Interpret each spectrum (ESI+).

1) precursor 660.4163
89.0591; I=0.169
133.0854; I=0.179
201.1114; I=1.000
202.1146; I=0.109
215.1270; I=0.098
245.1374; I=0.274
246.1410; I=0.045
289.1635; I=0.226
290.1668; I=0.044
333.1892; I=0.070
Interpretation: C30H62NO14+; most likely C30H58O14 as [M+NH4]+. No structure assigned. Retention 5.6 min.
Peaks: 333.1892 C16H29O7+; 289.1635 C14H25O6+; 245.1374 C12H21O5+; 215.1270 C11H19O4+; 201.1114 C10H17O4+; 133.0854 C6H13O3+; 89.0591 C4H9O2+

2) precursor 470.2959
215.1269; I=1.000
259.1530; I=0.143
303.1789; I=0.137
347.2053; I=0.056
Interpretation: C21H44NO10+; most likely C21H40O10 as [M+NH4]+. No structure assigned. Retention 5.7 min.
Peaks: 215.1269 C11H19O4+
Structure candidates for C21H40O10 [M+NH4]+, most likely first: O=C(O)CCCCCCCC(=O)OCCOCCOCCOCCOCCOCCO (in silico), p=21%; other, p=79%

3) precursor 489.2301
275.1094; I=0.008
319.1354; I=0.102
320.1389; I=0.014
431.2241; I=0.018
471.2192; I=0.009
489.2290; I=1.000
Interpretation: No confident match or formula. Retention 5.8 min.

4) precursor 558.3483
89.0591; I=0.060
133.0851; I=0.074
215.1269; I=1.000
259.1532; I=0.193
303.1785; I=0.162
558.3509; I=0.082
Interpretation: C25H52NO12+; most likely C25H48O12 as [M+NH4]+. No structure assigned. Retention 5.9 min.
Peaks: 558.3509 C25H52NO12+ precursor; 303.1785 C15H27O6+; 259.1532 C13H23O5+; 215.1269 C11H19O4+; 133.0851 C6H13O3+; 89.0591 C4H9O2+
Structure candidates for C25H48O12 [M+NH4]+, most likely first: O=C(O)CCCCCCCC(=O)OCCOCCOCCOCCOCCOCCOCCOCCO (in silico), p=13%; O=C(CCCCCCCC(=O)OCCOCCOCCOCCO)OCCOCCOCCOCCO (in silico), p=9%; other, p=78%

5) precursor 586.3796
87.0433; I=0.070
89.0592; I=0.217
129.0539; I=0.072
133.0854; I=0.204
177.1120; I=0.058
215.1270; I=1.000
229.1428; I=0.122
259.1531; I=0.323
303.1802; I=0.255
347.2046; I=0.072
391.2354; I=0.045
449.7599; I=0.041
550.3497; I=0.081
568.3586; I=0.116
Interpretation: C27H56NO12+; most likely C27H52O12 as [M+NH4]+. No structure assigned. Retention 6.0 min.
Peaks: 259.1531 C13H23O5+; 229.1428 C12H21O4+; 215.1270 C11H19O4+; 177.1120 C8H17O4+; 133.0854 C6H13O3+; 129.0539 C6H9O3+; 89.0592 C4H9O2+; 87.0433 C4H7O2+

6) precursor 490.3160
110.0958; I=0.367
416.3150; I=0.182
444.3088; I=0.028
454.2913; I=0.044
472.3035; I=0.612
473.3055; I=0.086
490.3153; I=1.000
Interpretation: The ion is C28H44NO6+. Retention 6.0 min.
Peaks: 490.3153 C28H44NO6+ precursor; 472.3035 C28H42NO5+ (H2O lost); 444.3088 C27H42NO4+ (CH2O2 lost); 416.3150 C26H42NO3+ (C2H2O3 lost); 110.0958 C7H12N+
Structure candidates for C28H43NO6 [M+H]+, most likely first: Borrelidin, CC1CC(C)CC(C)C(O)C(C#N)=CC=CCC(C2CCCC2C(=O)O)OC(=O)CC(O)C(C)C1, p=18%; other, p=82%

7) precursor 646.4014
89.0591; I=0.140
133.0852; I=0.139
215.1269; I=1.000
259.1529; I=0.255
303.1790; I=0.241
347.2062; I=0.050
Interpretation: C29H60NO14+; most likely C29H56O14 as [M+NH4]+. No structure assigned. Retention 6.1 min.
Peaks: 303.1790 C15H27O6+; 259.1529 C13H23O5+; 215.1269 C11H19O4+; 133.0852 C6H13O3+; 89.0591 C4H9O2+
Structure candidates for C29H56O14 [M+NH4]+, most likely first: O=C(O)CCCCCCCC(=O)OCCOCCOCCOCCOCCOCCOCCOCCOCCOCCO (in silico), p=16%; other, p=84%

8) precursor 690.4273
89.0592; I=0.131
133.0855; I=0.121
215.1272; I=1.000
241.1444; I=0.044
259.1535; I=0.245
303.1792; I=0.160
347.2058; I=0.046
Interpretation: C31H64NO15+; most likely C31H60O15 as [M+NH4]+. No structure assigned. Retention 6.2 min.
Peaks: 347.2058 C17H31O7+; 303.1792 C15H27O6+; 259.1535 C13H23O5+; 215.1272 C11H19O4+; 133.0855 C6H13O3+; 89.0592 C4H9O2+
Structure candidates for C31H60O15 [M+NH4]+, most likely first: O=C(O)CCCCCCCC(=O)OCCOCCOCCOCCOCCOCCOCCOCCOCCOCCOCCO (in silico), p=20%; other, p=80%

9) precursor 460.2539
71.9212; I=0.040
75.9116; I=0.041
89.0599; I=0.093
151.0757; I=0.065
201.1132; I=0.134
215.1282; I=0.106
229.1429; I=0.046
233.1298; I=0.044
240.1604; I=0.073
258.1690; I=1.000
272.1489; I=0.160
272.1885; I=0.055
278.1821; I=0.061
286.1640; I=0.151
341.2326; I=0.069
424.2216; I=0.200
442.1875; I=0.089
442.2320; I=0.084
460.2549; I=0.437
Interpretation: Unassigned. Retention 6.6 min.

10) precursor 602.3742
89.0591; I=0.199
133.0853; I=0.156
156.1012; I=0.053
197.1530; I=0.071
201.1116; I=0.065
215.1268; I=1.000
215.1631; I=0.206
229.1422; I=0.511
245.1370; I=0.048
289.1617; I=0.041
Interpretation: C27H56NO13+; most likely C27H52O13 as [M+NH4]+. No structure assigned. Retention 6.7 min.
Peaks: 245.1370 C12H21O5+; 229.1422 C12H21O4+; 215.1631 C12H23O3+; 215.1268 C11H19O4+; 201.1116 C10H17O4+; 197.1530 C12H21O2+; 156.1012 C8H14NO2+; 133.0853 C6H13O3+; 89.0591 C4H9O2+
Structure candidates for C27H52O13 [M+NH4]+, most likely first: O=C(O)CCCCCCCC(=O)OCCOCCOCCOCCOCCOCCOCCOCCOCCO (in silico), p=14%; COC(=O)CCCCCCC(=O)OCCOCCOCCOCCOCCOCCOCCOCCOCCO (in silico), p=3%; other, p=83%

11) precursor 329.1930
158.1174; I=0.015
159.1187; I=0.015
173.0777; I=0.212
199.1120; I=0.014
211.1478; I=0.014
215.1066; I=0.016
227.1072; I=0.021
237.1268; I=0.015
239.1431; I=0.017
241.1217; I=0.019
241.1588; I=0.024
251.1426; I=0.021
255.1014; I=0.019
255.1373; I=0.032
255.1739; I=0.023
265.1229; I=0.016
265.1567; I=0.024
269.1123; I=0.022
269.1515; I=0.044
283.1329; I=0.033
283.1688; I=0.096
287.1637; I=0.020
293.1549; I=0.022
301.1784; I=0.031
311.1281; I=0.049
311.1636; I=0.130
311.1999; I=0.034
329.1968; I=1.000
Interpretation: Unknown. Retention 6.7 min.

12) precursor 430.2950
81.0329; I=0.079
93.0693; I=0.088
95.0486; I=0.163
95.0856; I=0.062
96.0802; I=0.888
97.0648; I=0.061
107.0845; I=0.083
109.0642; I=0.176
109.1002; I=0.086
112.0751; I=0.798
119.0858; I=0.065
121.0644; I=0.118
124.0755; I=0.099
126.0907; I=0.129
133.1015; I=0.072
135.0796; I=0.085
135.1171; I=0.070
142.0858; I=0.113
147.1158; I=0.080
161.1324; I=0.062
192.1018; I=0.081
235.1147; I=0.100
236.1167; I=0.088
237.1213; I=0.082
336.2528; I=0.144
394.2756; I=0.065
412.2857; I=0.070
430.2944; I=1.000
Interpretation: The ion is C26H40NO4+. Retention 7.0 min.
Peaks: 430.2944 C26H40NO4+ precursor; 192.1018 C11H14NO2+; 161.1324 C12H17+; 147.1158 C11H15+; 142.0858 C7H12NO2+; 135.1171 C10H15+; 135.0796 C9H11O+; 133.1015 C10H13+; 126.0907 C7H12NO+; 124.0755 C7H10NO+; 121.0644 C8H9O+; 119.0858 C9H11+; 112.0751 C6H10NO+; 109.1002 C8H13+; 109.0642 C7H9O+; 107.0845 C8H11+; 97.0648 C6H9O+; 96.0802 C6H10N+; 95.0856 C7H11+; 95.0486 C6H7O+; 93.0693 C7H9+; 81.0329 C5H5O+

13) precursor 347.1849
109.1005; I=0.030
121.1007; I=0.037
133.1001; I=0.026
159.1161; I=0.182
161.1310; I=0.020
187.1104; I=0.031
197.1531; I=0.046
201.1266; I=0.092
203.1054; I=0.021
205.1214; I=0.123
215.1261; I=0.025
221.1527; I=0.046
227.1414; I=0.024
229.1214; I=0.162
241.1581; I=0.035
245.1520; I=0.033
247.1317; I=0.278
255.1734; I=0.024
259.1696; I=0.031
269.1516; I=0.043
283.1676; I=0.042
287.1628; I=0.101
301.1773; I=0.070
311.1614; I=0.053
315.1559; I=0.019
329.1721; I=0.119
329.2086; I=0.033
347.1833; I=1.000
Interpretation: The ion is C20H27O5+. Retention 7.5 min.
Peaks: 347.1833 C20H27O5+ precursor; 329.1721 C20H25O4+ (H2O lost); 301.1773 C19H25O3+ (CH2O2 lost); 287.1628 C18H23O3+ (C2H4O2 lost); 283.1676 C19H23O2+ (CH2O2 + H2O lost); 269.1516 C18H21O2+ (C2H6O3 lost); 255.1734 C18H23O+ (C2H4O4 lost); 247.1317 C15H19O3+; 245.1520 C16H21O2+; 241.1581 C17H21O+; 229.1214 C15H17O2+; 227.1414 C16H19O+; 221.1527 C14H21O2+; 215.1261 C11H19O4+; 205.1214 C13H17O2+; 203.1054 C13H15O2+; 201.1266 C14H17O+; 197.1531 C12H21O2+; 187.1104 C13H15O+; 161.1310 C12H17+; 159.1161 C12H15+; 133.1001 C10H13+; 121.1007 C9H13+; 109.1005 C8H13+

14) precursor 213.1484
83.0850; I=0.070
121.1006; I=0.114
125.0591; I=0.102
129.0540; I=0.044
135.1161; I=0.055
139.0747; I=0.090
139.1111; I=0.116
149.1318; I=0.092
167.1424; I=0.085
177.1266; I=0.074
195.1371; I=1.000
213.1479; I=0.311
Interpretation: C12H21O3+; most likely C12H20O3 as [M+H]+. No structure assigned. Retention 7.5 min.
Peaks: 213.1479 C12H21O3+ precursor; 195.1371 C12H19O2+ (H2O lost); 177.1266 C12H17O+ (2 H2O lost); 167.1424 C11H19O+ (CH2O2 lost); 149.1318 C11H17+ (CH2O2 + H2O lost); 139.1111 C9H15O+ (C3H6O2 lost); 139.0747 C8H11O2+ (C4H10O lost); 135.1161 C10H15+ (C2H6O3 lost); 129.0540 C6H9O3+ (C6H12 lost); 125.0591 C7H9O2+ (C5H12O lost); 121.1006 C9H13+ (C3H8O3 lost); 83.0850 C6H11+

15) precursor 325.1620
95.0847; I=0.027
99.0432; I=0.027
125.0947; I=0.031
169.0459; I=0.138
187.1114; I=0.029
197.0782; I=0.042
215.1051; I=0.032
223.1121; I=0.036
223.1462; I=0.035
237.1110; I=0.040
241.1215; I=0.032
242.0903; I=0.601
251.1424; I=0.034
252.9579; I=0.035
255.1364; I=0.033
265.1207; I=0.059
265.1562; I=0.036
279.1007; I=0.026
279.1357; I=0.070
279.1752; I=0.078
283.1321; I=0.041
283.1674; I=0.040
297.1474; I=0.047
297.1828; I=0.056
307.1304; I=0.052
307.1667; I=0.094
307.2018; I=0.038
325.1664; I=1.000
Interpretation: Unassigned. Retention 7.7 min.

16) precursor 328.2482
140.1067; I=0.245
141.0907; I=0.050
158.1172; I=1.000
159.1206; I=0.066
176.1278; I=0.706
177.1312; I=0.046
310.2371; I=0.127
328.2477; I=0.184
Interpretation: C18H33NO4, [M+H]+, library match (level 2). SMILES CC(C)CC1NC(=O)CCCCCCCC(C)OC(=O)CC1O. Retention 7.9 min.
Peaks: 328.2477 C18H34NO4+ precursor; 310.2371 C18H32NO3+ (H2O lost); 176.1278 C8H18NO3+; 158.1172 C8H16NO2+; 140.1067 C8H14NO+

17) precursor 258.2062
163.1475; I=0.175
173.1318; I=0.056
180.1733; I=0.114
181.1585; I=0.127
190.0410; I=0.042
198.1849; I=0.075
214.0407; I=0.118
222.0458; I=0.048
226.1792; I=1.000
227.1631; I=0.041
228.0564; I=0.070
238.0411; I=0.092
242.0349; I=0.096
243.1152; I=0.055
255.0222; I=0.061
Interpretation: C14H28NO3+; most likely C14H27NO3 as [M+H]+. No structure assigned. Class: Fatty Acyls. Retention 8.0 min.
Peaks: 227.1631 C13H23O3+ (CH5N lost); 226.1792 C13H24NO2+ (CH4O lost); 198.1849 C12H24NO+ (C2H4O2 lost); 181.1585 C12H21O+ (C2H7NO2 lost); 180.1733 C12H22N+ (C2H6O3 lost); 173.1318 C13H17+ (CH11NO3 lost); 163.1475 C12H19+ (C2H9NO3 lost)
Structure candidates for C14H27NO3 [M+H]+, most likely first: COC(=O)CCCCCCCCCCCC(N)=O (in silico), p=8%; 14-amino-14-oxotetradecanoic acid, NC(=O)CCCCCCCCCCCCC(=O)O (in silico), p=3%; other, p=89%

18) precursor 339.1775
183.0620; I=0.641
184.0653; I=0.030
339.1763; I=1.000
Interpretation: The ion is C16H28NaO6+. Retention 8.0 min.
Peaks: 339.1763 C16H28NaO6+ precursor; 183.0620 C7H12NaO4+

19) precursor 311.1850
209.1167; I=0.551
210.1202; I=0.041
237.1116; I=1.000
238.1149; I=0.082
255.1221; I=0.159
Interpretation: C17H27O5+; most likely C17H26O5 as [M+H]+. No structure assigned. Retention 8.1 min.
Peaks: 255.1221 C13H19O5+ (C4H8 lost); 237.1116 C13H17O4+ (C4H10O lost); 209.1167 C12H17O3+

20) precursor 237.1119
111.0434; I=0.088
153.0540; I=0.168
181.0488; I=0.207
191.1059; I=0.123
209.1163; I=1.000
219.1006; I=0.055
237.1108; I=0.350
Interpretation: The ion is C13H17O4+. Retention 8.1 min.
Peaks: 237.1108 C13H17O4+ precursor; 219.1006 C13H15O3+ (H2O lost); 209.1163 C12H17O3+ (CO lost); 191.1059 C12H15O2+ (CH2O2 lost); 181.0488 C9H9O4+ (C4H8 lost); 153.0540 C8H9O3+ (C5H8O lost); 111.0434 C6H7O2+

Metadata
Source given for the study: environmental samples
Mass spectrometer: LTQ Orbitrap Elite
Material: seawater or river water, PPL solid-phase extract
Title: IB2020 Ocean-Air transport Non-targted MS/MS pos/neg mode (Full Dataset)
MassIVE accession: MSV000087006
